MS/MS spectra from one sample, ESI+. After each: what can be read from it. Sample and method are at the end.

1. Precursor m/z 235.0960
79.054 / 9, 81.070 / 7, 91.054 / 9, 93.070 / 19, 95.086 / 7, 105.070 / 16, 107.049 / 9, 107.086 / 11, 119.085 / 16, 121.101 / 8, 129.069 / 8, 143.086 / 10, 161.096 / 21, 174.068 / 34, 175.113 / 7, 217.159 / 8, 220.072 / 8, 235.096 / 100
The ion is C13H15O4+. Confidence 0.98. Retention time: 313 s.

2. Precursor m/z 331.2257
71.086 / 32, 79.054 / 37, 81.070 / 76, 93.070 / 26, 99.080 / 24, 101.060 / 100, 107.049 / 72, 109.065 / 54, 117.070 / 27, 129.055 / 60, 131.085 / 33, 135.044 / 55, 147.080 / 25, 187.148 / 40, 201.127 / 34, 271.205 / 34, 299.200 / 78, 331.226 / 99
The ion is C21H31O3+. Confidence 1.00. Retention time: 312 s.

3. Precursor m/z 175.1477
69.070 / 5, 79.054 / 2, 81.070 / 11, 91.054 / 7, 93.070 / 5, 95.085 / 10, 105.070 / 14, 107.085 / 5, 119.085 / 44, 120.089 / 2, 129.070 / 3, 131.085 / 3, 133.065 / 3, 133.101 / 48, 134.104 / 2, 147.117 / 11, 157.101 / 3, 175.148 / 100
The ion is C13H19+. Confidence 1.00. Retention time: 313 s.
Candidates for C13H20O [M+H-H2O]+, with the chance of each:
- 2,5,5-trimethyl-1,3,6,7-tetrahydronaphthalen-2-ol, CC1(O)CC=C2C(=CCCC2(C)C)C1 0.12
- CC1=CC2=CC(O)CC(C)(C)C2CC1 (in silico) 0.03
- something else 0.85

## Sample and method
Species: Mus musculus
Instrument: Q Exactive
Preparation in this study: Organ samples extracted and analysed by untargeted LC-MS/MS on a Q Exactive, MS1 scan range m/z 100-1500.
Sex: female
Material: heart
Study: ABX 3D Mouse Plates 22-28
MassIVE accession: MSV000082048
